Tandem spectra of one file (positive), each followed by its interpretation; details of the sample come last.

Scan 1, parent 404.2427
strong (>30%): 344.222 [C21H30NO3+ (C2H4O2 lost)] 404.242 [C23H34NO5+ precursor]
medium (5-30%): 135.080 [C9H11O+]
weak (<5%): 95.087 121.065 138.091 231.101
Ion C23H34NO5+, likely [M+H]+ of C23H33NO5; structure open. Estimated probability 0.94. RT = 339 s

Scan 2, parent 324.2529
strong (>30%): 292.226 [C18H30NO2+ (CH4O lost)] 324.253 [C19H34NO3+ precursor]
medium (5-30%): 246.221 [C17H28N+ (C2H6O3 lost)] 264.232 [C17H30NO+ (C2H4O2 lost)] 274.216 [C18H28NO+ (CH6O2 lost)] 289.143 307.153
weak (<5%): 229.086 243.138 261.148 271.132 289.107 289.179 306.172 307.117
Composition C19H34NO3+; not identified further. Estimated probability 0.99. RT = 339 s

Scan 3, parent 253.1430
strong (>30%): 193.122 [C12H17O2+ (C2H4O2 lost)] 207.137 [C13H19O2+ (CH2O2 lost)] 217.122 [C14H17O2+ (2 H2O lost)] 235.132 [C14H19O3+ (H2O lost)] 253.142 [C14H21O4+ precursor]
medium (5-30%): 83.049 [C5H7O+] 93.070 [C7H9+] 95.085 [C7H11+] 97.065 [C6H9O+] 105.070 [C8H9+] 107.085 [C8H11+] 109.065 [C7H9O+] 109.101 [C8H13+] 111.080 [C7H11O+] 119.085 [C9H11+] 121.101 [C9H13+] 123.080 [C8H11O+] 133.101 [C10H13+] 135.080 [C9H11O+] 137.095 [C9H13O+] 139.075 [C8H11O2+] 147.116 [C11H15+] 151.075 [C9H11O2+] 151.111 [C10H15O+] 161.096 [C11H13O+ (C3H8O3 lost)] 161.132 [C12H17+ (C2H4O4 lost)] 171.117 [C13H15+ (CH6O4 lost)] 175.111 [C12H15O+ (C2H6O3 lost)] 189.127 [C13H17O+ (CH2O2 + H2O lost)] 199.111 [C14H15O+ (3 H2O lost)]
weak (<5%): 95.049 [C6H7O+] 127.075 [C7H11O2+] 149.096 [C10H13O+] 165.091 [C10H13O2+ (C4H8O2 lost)] 165.128 [C11H17O+ (C3H4O3 lost)] 193.086 [C11H13O3+ (C3H8O lost)]
Ion C14H21O4+, likely [M+H]+ of C14H20O4; structure open. Estimated probability 0.98. RT = 348 s

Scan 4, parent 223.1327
strong (>30%): 107.085 [C8H11+] 125.096 [C8H13O+ (C5H6O2 lost)] 163.111 [C11H15O+ (C2H4O2 lost)] 205.122 [C13H17O2+ (H2O lost)] 223.132 [C13H19O3+ precursor]
medium (5-30%): 81.070 [C6H9+] 83.049 [C5H7O+] 83.085 [C6H11+] 93.070 [C7H9+] 95.085 [C7H11+] 97.028 [C5H5O2+] 105.070 [C8H9+] 109.065 [C7H9O+] 111.044 [C6H7O2+] 119.085 [C9H11+] 121.065 [C8H9O+] 121.101 [C9H13+] 123.080 [C8H11O+] 131.085 [C10H11+ (C3H8O3 lost)] 135.080 [C9H11O+ (C4H8O2 lost)] 135.116 [C10H15+ (C3H4O3 lost)] 137.096 [C9H13O+ (C4H6O2 lost)] 145.101 [C11H13+ (C2H6O3 lost)] 147.080 [C10H11O+ (C3H8O2 lost)] 149.060 [C9H9O2+ (C4H10O lost)] 149.096 [C10H13O+ (C3H6O2 lost)] 153.054 [C8H9O3+ (C5H10 lost)] 159.117 [C12H15+ (CH2O2 + H2O lost)] 161.096 [C11H13O+ (C2H6O2 lost)] 163.075 [C10H11O2+ (C3H8O lost)] 165.091 [C10H13O2+ (C3H6O lost)] 167.070 [C9H11O3+ (C4H8 lost)] 177.091 [C11H13O2+ (C2H6O lost)] 177.127 [C12H17O+ (CH2O2 lost)] 181.122 [C11H17O2+ (C2H2O lost)] 187.111 [C13H15O+ (2 H2O lost)]
Composition C13H19O3+; not identified further. Estimated probability 1.00. RT = 346 s

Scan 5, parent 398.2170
strong (>30%): 299.163 [C19H23O3+ (CH9NO4 lost)] 317.137 [C18H21O5+ (C2H11NO2 lost)] 317.174 [C19H25O4+ (CH7NO3 lost)] 327.158 [C20H23O4+ (H9NO3 lost)] 335.147 [C18H23O6+ (C2H9NO lost)] 345.132 345.169 [C20H25O5+ (2 H2O + NH3 lost)] 363.142 363.180 [C20H27O6+ (H2O + NH3 lost)] 381.153 381.191 [C20H29O7+ (NH3 lost)] 398.222
medium (5-30%): 135.080 [C9H11O+] 217.121 [C14H17O2+] 229.122 241.122 243.138 245.153 [C16H21O2+] 257.153 [C17H21O2+] 261.148 [C16H21O3+] 271.133 [C17H19O3+] 271.167 273.148 [C17H21O3+] 275.163 [C17H23O3+] 285.147 [C18H21O3+] 289.143 [C17H21O4+] 299.127 [C18H19O4+ (C2H13NO3 lost)] 301.143 [C18H21O4+ (C2H11NO3 lost)] 303.122 [C17H19O5+ (C3H13NO2 lost)] 303.158 [C18H23O4+ (C2H9NO3 lost)] 318.068 319.153 [C18H23O5+ (C2H9NO2 lost)] 321.169 [C18H25O5+ (C2H7NO2 lost)] 335.184 [C19H27O5+ (CH5NO2 lost)] 357.129 357.167
Ion C20H32NO7+, likely [M+NH4]+ of C20H28O7; structure open. Estimated probability 0.94. RT = 359 s

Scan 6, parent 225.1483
strong (>30%): 85.028 [C4H5O2+] 123.117 [C9H15+] 165.091 [C10H13O2+ (C3H8O lost)] 207.138 [C13H19O2+ (H2O lost)] 225.148 [C13H21O3+ precursor]
medium (5-30%): 81.070 [C6H9+] 83.049 [C5H7O+] 93.070 [C7H9+] 95.085 [C7H11+] 97.065 [C6H9O+] 99.044 [C5H7O2+] 105.070 [C8H9+] 107.085 [C8H11+] 109.065 [C7H9O+] 109.101 [C8H13+] 119.085 [C9H11+] 121.101 [C9H13+] 123.080 [C8H11O+] 125.096 [C8H13O+] 133.101 [C10H13+ (C3H8O3 lost)] 137.059 [C8H9O2+ (C5H12O lost)] 137.096 [C9H13O+ (C4H8O2 lost)] 141.091 [C8H13O2+ (C5H8O lost)] 147.080 [C10H11O+ (C3H10O2 lost)] 147.117 [C11H15+ (C2H6O3 lost)] 149.096 [C10H13O+ (C3H8O2 lost)] 151.075 [C9H11O2+ (C4H10O lost)] 161.096 [C11H13O+ (C2H8O2 lost)] 161.132 [C12H17+ (CH2O2 + H2O lost)] 165.127 [C11H17O+ (C2H4O2 lost)] 167.107 [C10H15O2+ (C3H6O lost)] 169.085 [C9H13O3+ (C4H8 lost)] 179.106 [C11H15O2+ (C2H6O lost)] 189.127 [C13H17O+ (2 H2O lost)] 207.001 207.102
Composition C13H21O3+; not identified further. Estimated probability 1.00. RT = 354 s

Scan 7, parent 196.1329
strong (>30%): 178.122 [C11H16NO+ (H2O lost)] 196.133 [C11H18NO2+ precursor]
medium (5-30%): 150.091 [C9H12NO+ (C2H6O lost)]
weak (<5%): 105.070 107.085 113.963 122.096 131.974 133.065 150.127 164.070
Composition C11H18NO2+; not identified further. Estimated probability 1.00. RT = 355 s

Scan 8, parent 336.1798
strong (>30%): 161.096 [C11H13O+] 301.143 [C18H21O4+ (H2O + NH3 lost)] 318.171 [C18H24NO4+ (H2O lost)] 319.154 [C18H23O5+ (NH3 lost)] 336.181 [C18H26NO5+ precursor]
medium (5-30%): 85.065 [C5H9O+] 93.070 [C7H9+] 95.085 [C7H11+] 107.085 [C8H11+] 109.101 [C8H13+] 119.085 [C9H11+] 121.101 [C9H13+] 131.085 [C10H11+] 145.101 [C11H13+] 147.080 [C10H11O+] 159.081 [C11H11O+] 163.112 [C11H15O+] 185.132 [C14H17+] 187.111 [C13H15O+] 201.127 [C14H17O+] 227.142 [C16H19O+] 255.137 [C17H19O2+ (CH7NO3 lost)] 259.133 [C16H19O3+ (C2H7NO2 lost)] 272.166 273.148 [C17H21O3+ (CH5NO2 lost)] 283.132 [C18H19O3+ (2 H2O + NH3 lost)] 283.169 290.176 300.161 301.109 301.179 304.190 318.138 318.208 319.118 319.190
Composition C18H26NO5+; not identified further. Estimated probability 1.00. RT = 356 s

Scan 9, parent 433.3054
strong (>30%): 433.306 [C25H41N2O4+ precursor]
medium (5-30%): 150.127 [C10H16N+] 156.102 [C8H14NO2+] 170.117 [C9H16NO2+] 415.295 [C25H39N2O3+ (H2O lost)]
weak (<5%): 80.049 [C5H6N+] 81.070 [C6H9+] 82.065 [C5H8N+] 84.081 [C5H10N+] 91.054 [C7H7+] 93.070 [C7H9+] 95.085 [C7H11+] 105.070 [C8H9+] 107.085 [C8H11+] 109.101 [C8H13+] 110.096 [C7H12N+] 119.085 [C9H11+] 121.065 [C8H9O+] 121.101 [C9H13+] 124.112 [C8H14N+] 131.085 [C10H11+] 133.101 [C10H13+] 135.080 [C9H11O+] 145.101 [C11H13+] 149.096 [C10H13O+] 159.116 [C12H15+] 161.096 [C11H13O+] 161.132 [C12H17+] 185.132 [C14H17+] 194.117 [C11H16NO2+] 196.133 [C11H18NO2+] 203.143 [C14H19O+] 281.152 369.169 389.279 [C23H37N2O3+ (C2H4O lost)] 415.174
Composition C25H41N2O4+; not identified further. Estimated probability 0.99. RT = 344 s

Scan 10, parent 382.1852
strong (>30%): 301.143 [C18H21O4+ (CH7NO3 lost)] 319.154 [C18H23O5+ (CH5NO2 lost)] 329.138 [C19H21O5+ (2 H2O + NH3 lost)] 347.149 [C19H23O6+ (H2O + NH3 lost)] 365.159 [C19H25O7+ (NH3 lost)]
medium (5-30%): 107.085 [C8H11+] 119.086 [C9H11+] 147.080 [C10H11O+] 157.101 [C12H13+] 161.096 [C11H13O+] 171.116 [C13H15+] 199.111 [C14H15O+] 203.106 [C13H15O2+] 213.127 [C15H17O+] 217.122 [C14H17O2+] 241.122 [C16H17O2+] 255.138 [C17H19O2+] 257.152 [C17H21O2+] 259.132 [C16H19O3+] 273.148 [C17H21O3+] 283.132 [C18H19O3+ (CH9NO4 lost)] 283.169 287.127 [C17H19O4+ (C2H9NO3 lost)] 301.178 305.137 [C17H21O5+ (C2H7NO2 lost)] 311.127 [C19H19O4+ (H9NO3 lost)] 311.164 320.258 329.175 347.112 347.186 364.179 364.266 365.121 365.197 382.189 [C19H28NO7+ precursor]
Ion C19H28NO7+, likely [M+NH4]+ of C19H24O7; structure open. Estimated probability 0.96. RT = 337 s

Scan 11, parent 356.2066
strong (>30%): 219.101 245.117 [C15H17O3+] 261.148 [C16H21O3+ (C2H9NO3 lost)] 275.127 [C16H19O4+ (C2H11NO2 lost)] 277.143 [C16H21O4+ (C2H9NO2 lost)] 293.138 [C16H21O5+ (C2H9NO lost)] 303.122 303.158 [C18H23O4+ (2 H2O + NH3 lost)] 321.133 321.169 [C18H25O5+ (H2O + NH3 lost)] 339.143
medium (5-30%): 123.080 [C8H11O+] 151.075 [C9H11O2+] 159.116 [C12H15+] 161.096 [C11H13O+] 173.096 [C12H13O+] 177.091 [C11H13O2+] 191.106 [C12H15O2+] 215.106 217.122 229.122 [C15H17O2+] 231.138 [C15H19O2+] 233.117 235.132 [C14H19O3+] 243.138 [C16H19O2+] 247.133 [C15H19O3+] 251.128 [C14H19O4+] 257.117 [C16H17O3+ (C2H13NO3 lost)] 257.153 [C17H21O2+ (CH9NO4 lost)] 259.133 [C16H19O3+ (C2H11NO3 lost)] 261.112 [C15H17O4+ (C3H13NO2 lost)] 275.163 [C17H23O3+ (CH7NO3 lost)] 279.122 [C15H19O5+ (C3H11NO lost)] 285.148 [C18H21O3+ (H9NO3 lost)] 293.174 [C17H25O4+ (CH5NO2 lost)] 339.180 [C18H27O6+ (NH3 lost)]
Ion C18H30NO6+, likely [M+NH4]+ of C18H26O6; structure open. Estimated probability 0.96. RT = 342 s

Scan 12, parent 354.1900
strong (>30%): 273.148 [C17H21O3+ (CH7NO3 lost)] 291.158 [C17H23O4+ (CH5NO2 lost)] 301.143 [C18H21O4+ (2 H2O + NH3 lost)] 319.153 [C18H23O5+ (H2O + NH3 lost)] 337.164 [C18H25O6+ (NH3 lost)]
medium (5-30%): 145.101 [C11H13+] 159.117 [C12H15+] 171.116 [C13H15+] 173.096 [C12H13O+] 175.111 [C12H15O+] 185.133 [C14H17+] 187.112 [C13H15O+] 191.106 [C12H15O2+] 213.127 [C15H17O+] 217.122 [C14H17O2+] 227.143 [C16H19O+] 229.122 [C15H17O2+] 229.158 [C16H21O+] 231.138 [C15H19O2+] 245.117 [C15H17O3+] 245.153 [C16H21O2+] 255.137 [C17H19O2+ (CH9NO4 lost)] 257.153 [C17H21O2+ (CH7NO4 lost)] 259.132 [C16H19O3+ (C2H9NO3 lost)] 273.112 [C16H17O4+ (C2H11NO2 lost)] 275.163 [C17H23O3+ (CH5NO3 lost)] 277.142 [C16H21O4+ (C2H7NO2 lost)] 283.132 [C18H19O3+ (H9NO3 lost)] 283.169 291.122 [C16H19O5+ (C2H9NO lost)] 301.178 319.117 319.189 336.185 337.127 354.194 [C18H28NO6+ precursor]
Ion C18H28NO6+, likely [M+NH4]+ of C18H24O6; structure open. Estimated probability 0.99. RT = 345 s

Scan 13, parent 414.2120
strong (>30%): 315.158 [C19H23O4+ (CH9NO4 lost)] 333.132 [C18H21O6+ (C2H11NO2 lost)] 333.169 [C19H25O5+ (CH7NO3 lost)] 343.153 [C20H23O5+ (H9NO3 lost)] 351.143 [C18H23O7+ (C2H9NO lost)] 361.127 361.164 [C20H25O6+ (2 H2O + NH3 lost)] 379.137 379.175 [C20H27O7+ (H2O + NH3 lost)] 397.192
medium (5-30%): 107.085 [C8H11+] 135.080 [C9H11O+] 161.096 [C11H13O+] 177.091 [C11H13O2+] 185.132 [C14H17+] 217.121 [C14H17O2+] 245.116 245.153 [C16H21O2+] 255.138 [C17H19O2+] 259.132 269.153 [C18H21O2+] 271.167 273.148 [C17H21O3+] 287.127 [C17H19O4+] 287.163 [C18H23O3+] 291.122 291.158 [C17H23O4+] 297.147 [C19H21O3+] 301.143 [C18H21O4+] 305.138 [C17H21O5+] 305.174 [C18H25O4+] 315.122 [C18H19O5+ (C2H13NO3 lost)] 319.153 [C18H23O5+ (C2H9NO3 lost)] 337.164 [C18H25O6+ (C2H7NO2 lost)] 351.181 [C19H27O6+ (CH5NO2 lost)] 397.147
Ion C20H32NO8+, likely [M+NH4]+ of C20H28O8; structure open. Estimated probability 0.95. RT = 340 s

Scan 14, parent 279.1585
strong (>30%): 233.092 261.148 [C16H21O3+ (H2O lost)] 279.158 [C16H23O4+ precursor]
medium (5-30%): 93.070 [C7H9+] 107.085 [C8H11+] 109.065 [C7H9O+] 119.085 [C9H11+] 121.101 [C9H13+] 131.085 [C10H11+] 133.101 [C10H13+] 135.080 [C9H11O+] 137.059 [C8H9O2+] 145.101 [C11H13+] 149.023 [C8H5O3+] 149.096 [C10H13O+] 157.101 [C12H13+] 159.117 [C12H15+] 161.096 [C11H13O+] 163.075 [C10H11O2+] 173.096 [C12H13O+] 173.132 [C13H17+] 175.112 [C12H15O+] 177.090 [C11H13O2+] 187.111 [C13H15O+ (C3H8O3 lost)] 193.122 [C12H17O2+ (C4H6O2 lost)] 201.126 [C14H17O+ (C2H6O3 lost)] 203.107 [C13H15O2+ (C3H8O2 lost)] 215.106 [C14H15O2+ (C2H8O2 lost)] 215.142 [C15H19O+ (CH2O2 + H2O lost)] 219.138 [C14H19O2+ (C2H4O2 lost)] 221.116 [C13H17O3+ (C3H6O lost)] 233.116 [C14H17O3+ (C2H6O lost)] 233.153 [C15H21O2+ (CH2O2 lost)] 243.100 243.138 [C16H19O2+ (2 H2O lost)] 261.112
Composition C16H23O4+; not identified further. Estimated probability 1.00. RT = 347 s

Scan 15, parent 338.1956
strong (>30%): 265.106 [C14H17O5+ (C4H11N lost)] 303.158 [C18H23O4+ (H2O + NH3 lost)] 321.169 [C18H25O5+ (NH3 lost)]
medium (5-30%): 159.080 [C11H11O+] 175.112 [C12H15O+] 203.107 [C13H15O2+] 219.101 [C13H15O3+] 221.117 [C13H17O3+] 247.096 257.117 [C16H17O3+ (C2H11NO2 lost)] 257.153 [C17H21O2+ (CH7NO3 lost)] 275.127 [C16H19O4+ (C2H9NO lost)] 275.164 [C17H23O3+ (CH5NO2 lost)] 285.148 [C18H21O3+ (2 H2O + NH3 lost)] 303.122 320.151 321.133 338.198 [C18H28NO5+ precursor]
weak (<5%): 83.049 [C5H7O+] 107.085 119.085 131.070 145.101 157.101 [C12H13+] 171.117 191.106 [C12H15O2+] 213.127 229.123 231.138 243.138 259.133 259.168 274.147 285.112 302.142 320.186
Composition C18H28NO5+; not identified further. Estimated probability 1.00. RT = 337 s

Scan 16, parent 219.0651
strong (>30%): 160.052 [C10H8O2+•] 175.075 [C11H11O2+ (CO2 lost)]
medium (5-30%): 143.049 [C10H7O+ (C2H4O3 lost)] 159.044 [C10H7O2+ (C2H4O2 lost)] 187.039 [C11H7O3+ (CH4O lost)] 205.049 [C11H9O4+ (CH2 lost)] 219.065 [C12H11O4+ precursor]
weak (<5%): 91.054 [C7H7+] 102.046 103.054 115.054 [C9H7+] 116.062 119.049 131.049
Composition C12H11O4+; not identified further. Estimated probability 1.00. RT = 347 s

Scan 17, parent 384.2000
strong (>30%): 285.148 [C18H21O3+ (CH9NO4 lost)] 303.158 [C18H23O4+ (CH7NO3 lost)] 321.169 [C18H25O5+ (CH5NO2 lost)] 331.153 [C19H23O5+ (2 H2O + NH3 lost)] 349.126 349.164 [C19H25O6+ (H2O + NH3 lost)] 367.175 [C19H27O7+ (NH3 lost)]
medium (5-30%): 107.085 [C8H11+] 128.107 157.101 [C12H13+] 159.116 [C12H15+] 171.117 [C13H15+] 187.112 [C13H15O+] 189.091 [C12H13O2+] 201.127 [C14H17O+] 229.122 231.137 [C15H19O2+] 239.143 [C17H19O+] 243.137 [C16H19O2+] 257.117 [C16H17O3+] 257.153 [C17H21O2+] 261.148 [C16H21O3+] 267.137 [C18H19O2+] 271.133 [C17H19O3+] 275.129 275.159 289.143 [C17H21O4+ (C2H9NO3 lost)] 303.122 [C17H19O5+ (C2H11NO2 lost)] 307.152 [C17H23O5+ (C2H7NO2 lost)] 308.257 313.142 [C19H21O4+ (H9NO3 lost)] 321.132 [C17H21O6+ (C2H9NO lost)] 331.116 331.190 343.152 367.137
Composition C19H30NO7+; not identified further. Estimated probability 1.00. RT = 349 s

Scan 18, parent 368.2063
strong (>30%): 241.158 [C17H21O+] 259.132 [C16H19O3+] 271.168 [C18H23O2+ (CH7NO4 lost)] 287.127 [C17H19O4+ (C2H11NO2 lost)] 287.163 [C18H23O3+ (CH7NO3 lost)] 305.137 [C17H21O5+ (C2H9NO lost)] 315.158 [C19H23O4+ (2 H2O + NH3 lost)] 333.132 333.169 [C19H25O5+ (H2O + NH3 lost)] 351.143 351.180 [C19H27O6+ (NH3 lost)]
medium (5-30%): 107.085 [C8H11+] 109.065 [C7H9O+] 145.101 [C11H13+] 159.117 [C12H15+] 171.116 [C13H15+] 185.132 [C14H17+] 199.111 [C14H15O+] 199.147 [C15H19+] 213.127 215.143 [C15H19O+] 225.127 [C16H17O+] 227.142 [C16H19O+] 231.137 [C15H19O2+] 241.122 [C16H17O2+] 243.137 [C16H19O2+] 245.118 245.153 [C16H21O2+] 255.137 [C17H19O2+] 269.117 [C17H17O3+ (C2H13NO3 lost)] 269.153 [C18H21O2+ (CH9NO4 lost)] 273.148 [C17H21O3+ (C2H9NO3 lost)] 277.143 [C16H21O4+ (C3H9NO2 lost)] 297.148 [C19H21O3+ (H9NO3 lost)] 305.173 [C18H25O4+ (CH5NO2 lost)] 315.121
Ion C19H30NO6+, likely [M+NH4]+ of C19H26O6; structure open. Estimated probability 0.99. RT = 349 s
